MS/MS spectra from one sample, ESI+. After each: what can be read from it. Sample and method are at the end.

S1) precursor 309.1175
69.034; 100 (C4H5O+) / 129.055; 100 (C6H9O3+) / 103.039; 75 (C4H7O3+) / 85.029; 72 (C4H5O2+) / 127.039; 62 (C6H7O3+) /
83.049; 55 (C5H7O+) / 111.044; 51 (C6H7O2+) / 99.044; 49 (C5H7O2+) / 81.034; 30 (C5H5O+) / 147.065; 30 (C6H11O4+) /
189.076; 30 (C8H13O5+) / 165.076; 25 (C6H13O5+) / 57.034; 19 (C3H5O+) / 145.050; 18 (C6H9O4+) / 61.029; 17 (C2H5O2+) /
91.039; 16 (C3H7O3+) / 207.966; 14 / 101.060; 12 (C5H9O2+) / 87.044; 12 (C4H7O2+) / 97.029; 10 (C5H5O2+) /
273.097; 10 (C12H17O7+ loss of 2 H2O) / 55.055; 9 (C4H7+)
Result: Composition C12H21O9+; not identified further. RT = 0.4 min

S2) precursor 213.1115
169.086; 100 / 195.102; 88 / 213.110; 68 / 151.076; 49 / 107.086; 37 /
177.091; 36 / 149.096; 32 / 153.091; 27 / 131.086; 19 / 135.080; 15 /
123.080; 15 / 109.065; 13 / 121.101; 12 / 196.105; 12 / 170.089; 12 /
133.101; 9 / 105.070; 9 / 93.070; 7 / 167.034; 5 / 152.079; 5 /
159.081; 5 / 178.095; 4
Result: No annotation. RT = 1.4 min

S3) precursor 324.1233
306.112; 100 (C19H16NO3+ loss of H2O) / 307.116; 25 / 324.121; 19 (C19H18NO4+ (precursor)) / 213.055; 11 (C13H9O3+) / 139.039; 5 (C7H7O3+) /
94.065; 3 / 288.101; 3 / 307.150; 2 / 305.100; 2 / 305.139; 2 /
123.044; 1 / 214.058; 1 / 181.050; 1
Result: Tentative composition C19H18NO4+. RT = 1.5 min

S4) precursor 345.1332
211.076; 100 (C14H11O2+) / 225.091; 31 (C15H13O2+) / 212.079; 16 / 263.106; 14 (C18H15O2+ loss of CH6O4) / 309.111; 11 (C19H17O4+ loss of 2 H2O) /
291.101; 10 (C19H15O3+ loss of 3 H2O) / 273.091; 7 (C19H13O2+ loss of H8O4) / 249.091; 6 (C17H13O2+ loss of C2H8O4) / 245.096; 6 (C18H13O+) / 226.095; 6 /
253.086; 4 (C16H13O3+ loss of C3H8O3) / 223.076; 4 / 267.101; 3 / 264.110; 3 / 310.114; 3 /
292.104; 3 / 182.053; 2 / 183.081; 2 / 99.044; 2 / 181.050; 2 /
109.065; 2 / 283.153; 2
Result: Ion C19H21O6+, likely [M+H]+ of C19H20O6; structure open. RT = 2.0 min.
Ranked candidates for C19H20O6 [M+H]+: carpinontriol B, O=C1CCc2ccc(O)c(c2)-c2cc(ccc2O)CC(O)C(O)C1O, p=0.13; Carpinontriol A, O=C1CC(O)C(O)Cc2ccc(O)c(c2)-c2cc(ccc2O)CC1O, p=0.11; O=C1CC(O)Cc2ccc(O)c(c2)-c2cc(ccc2O)CC(O)C1O, p=0.04; not listed, p=0.72

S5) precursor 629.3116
279.138; 100 (C19H19O2+) / 237.091; 39 (C16H13O2+) / 297.148; 38 (C19H21O3+) / 261.127; 27 (C19H17O+) / 280.141; 18 /
223.076; 16 (C15H11O2+) / 211.076; 15 (C14H11O2+) / 251.107; 13 (C17H15O2+) / 223.111; 9 (C16H15O+) / 238.095; 7 /
251.143; 7 (C18H19O+) / 298.151; 6 / 262.131; 5 / 133.065; 4 (C9H9O+) / 199.075; 4 /
225.091; 4 / 221.096; 4 / 99.080; 4 / 233.097; 3 / 239.107; 3 /
219.081; 3 / 250.098; 2
Result: Composition C38H45O8+; not identified further. RT = 2.4 min

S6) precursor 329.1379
211.075; 100 (C14H11O2+) / 253.086; 19 (C16H13O3+ loss of C3H8O2) / 212.079; 16 / 225.091; 9 (C15H13O2+) / 311.126; 9 (C19H19O4+ loss of H2O) /
167.107; 7 (C10H15O2+) / 183.102; 6 (C10H15O3+) / 251.107; 6 (C17H15O2+ loss of C2H6O3) / 293.173; 6 / 99.044; 5 (C5H7O2+) /
269.117; 5 (C17H17O3+ loss of C2H4O2) / 125.096; 5 / 149.096; 5 (C10H13O+) / 275.106; 4 / 107.086; 4 /
254.089; 4 / 267.159; 4 / 195.102; 3 / 123.081; 3 / 137.096; 3 /
127.075; 3 / 295.153; 3
Result: Composition C19H21O5+; not identified further. RT = 2.4 min

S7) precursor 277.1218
277.122; 100 (C19H17O2+ (precursor)) / 259.112; 19 (C19H15O+ loss of H2O) / 249.091; 16 (C17H13O2+ loss of C2H4) / 262.099; 7 (C18H14O2+•) / 231.117; 7 (C18H15+ loss of CH2O2) /
249.127; 6 (C18H17O+ loss of CO) / 260.115; 4 / 250.094; 3 / 263.104; 2 / 236.083; 2 (C16H12O2+•) /
95.086; 1 (C7H11+) / 81.070; 1 (C6H9+) / 232.120; 1 / 85.065; 1 (C5H9O+) / 109.065; 1 (C7H9O+) /
121.101; 1 / 107.086; 1 (C8H11+) / 109.101; 1 / 93.070; 1 (C7H9+) / 149.133; 1 /
119.086; 1 (C9H11+) / 149.096; 1
Result: Composition C19H17O2+; not identified further. RT = 2.7 min.
Ranked candidates for C19H18O3 [M+H-H2O]+: CC12c3ccc4c(c3C(=O)c3occ(c31)CCC2O)CCC4, p=0.06; O=C1C=CCCc2ccc(O)c(c2)-c2cc(ccc2O)CC1, p=0.04; not listed, p=0.90

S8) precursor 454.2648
127.039; 100 (C6H7O3+) / 103.039; 80 (C4H7O3+) / 85.029; 60 (C4H5O2+) / 145.050; 60 (C6H9O4+) / 163.060; 51 (C6H11O5+) /
99.044; 20 (C5H7O2+) / 125.096; 16 / 97.029; 11 (C5H5O2+) / 109.065; 11 (C7H9O+) / 153.091; 10 (C9H13O2+) /
107.086; 10 (C8H11+) / 95.086; 10 (C7H11+) / 123.081; 10 / 93.070; 10 (C7H9+) / 95.049; 10 (C6H7O+) /
149.096; 9 (C10H13O+) / 109.101; 9 (C8H13+) / 135.080; 9 (C9H11O+) / 447.347; 8 / 81.070; 8 (C6H9+) /
111.080; 8 (C7H11O+) / 97.065; 8 (C6H9O+)
Result: Ion C20H40NO10+, likely [M+NH4]+ of C20H36O10; structure open. RT = 2.8 min.
Ranked candidates for C20H36O10 [M+NH4]+: CCCCCC(CC)OC1OC(COC(=O)CC(C)(O)CC(=O)O)C(O)C(O)C1O, p=0.16; CCCCCCCCOC1OC(COC(=O)CC(C)(O)CC(=O)O)C(O)C(O)C1O (in silico), p=0.03; not listed, p=0.81

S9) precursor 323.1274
281.117; 100 (C18H17O3+ loss of C2H2O) / 176.083; 31 (C11H12O2+•) / 282.120; 21 / 175.075; 13 (C11H11O2+) / 323.127; 11 (C20H19O4+ (precursor)) /
193.101; 11 (C15H13+) / 221.096; 11 (C16H13O+) / 161.060; 10 (C10H9O2+) / 265.086; 9 (C17H13O3+ loss of C3H6O) / 249.091; 8 (C17H13O2+ loss of C3H6O2) /
91.054; 6 (C7H7+) / 115.054; 5 (C9H7+) / 177.086; 4 / 144.057; 4 / 291.101; 4 /
143.049; 4 / 266.092; 4 / 149.060; 3 / 105.070; 3 / 177.055; 3 /
178.078; 3 / 222.101; 3
Result: Composition C20H19O4+; not identified further. RT = 3.1 min

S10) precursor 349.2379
173.118; 100 / 109.101; 68 (C8H13+) / 67.055; 56 (C5H7+) / 275.200; 54 (C18H27O2+ loss of C3H6O2) / 155.107; 52 (C9H15O2+) /
107.086; 50 (C8H11+) / 125.096; 47 / 149.096; 45 (C10H13O+) / 97.101; 40 (C7H13+) / 81.070; 34 (C6H9+) /
349.238; 34 (C21H33O4+ (precursor)) / 107.049; 33 (C7H7O+) / 55.055; 33 (C4H7+) / 93.070; 32 (C7H9+) / 79.054; 31 (C6H7+) /
119.086; 29 (C9H11+) / 133.101; 25 (C10H13+) / 189.112; 24 / 105.070; 23 (C8H9+) / 95.086; 23 (C7H11+) /
83.086; 22 (C6H11+) / 147.117; 22 (C11H15+)
Result: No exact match. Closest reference: FA 18:4;O ([M+H]+ 293.2111), shifted by +56.0262 (+C3H4O). That gives C21H32O4 ([M+H]+). The formula is firmer than the structure. RT = 3.2 min

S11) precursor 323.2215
71.086; 100 (C5H11+) / 99.081; 82 (C6H11O+) / 95.086; 50 (C7H11+) / 81.070; 49 (C6H9+) / 323.221; 49 (C19H31O4+ (precursor)) /
93.070; 46 (C7H9+) / 107.086; 42 (C8H11+) / 305.211; 41 (C19H29O3+ loss of H2O) / 125.096; 39 / 123.080; 38 /
151.112; 36 (C10H15O+) / 277.216; 36 (C18H29O2+ loss of CH2O2) / 205.159; 34 / 121.101; 34 / 67.055; 34 (C5H7+) /
207.138; 33 (C13H19O2+) / 109.101; 32 (C8H13+) / 133.101; 31 (C10H13+) / 149.096; 28 (C10H13O+) / 183.102; 27 /
109.065; 27 (C7H9O+) / 287.164; 27
Result: Level 3: related to FA 18:3;O, with +CO (+27.9949 Da). So [M+H]+ of C19H30O4. The scaffold is a hypothesis. RT = 3.6 min

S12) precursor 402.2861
293.211; 100 (C18H29O3+) / 367.248; 81 (C21H35O5+ loss of H2O + NH3) / 125.096; 34 / 109.101; 32 (C8H13+) / 275.200; 29 (C18H27O2+) /
95.085; 28 (C7H11+) / 99.080; 26 (C6H11O+) / 209.154; 26 (C13H21O2+) / 151.112; 25 (C10H15O+) / 81.070; 25 (C6H9+) /
133.101; 24 (C10H13+) / 71.086; 24 (C5H11+) / 107.085; 21 (C8H11+) / 294.213; 21 / 93.070; 20 (C7H9+) /
368.252; 19 / 123.080; 19 / 127.112; 18 (C8H15O+) / 67.055; 17 (C5H7+) / 121.101; 16 /
119.086; 14 (C9H11+) / 83.086; 14 (C6H11+)
Result: Ion C21H40NO6+, likely [M+NH4]+ of C21H36O6; structure open. RT = 3.8 min

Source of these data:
Organism: Homo sapiens
MS platform: Q Exactive
Method: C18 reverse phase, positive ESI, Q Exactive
Extract: ethanol-water (9:1)
Time: day 1
Material: arm skin swab
Accession: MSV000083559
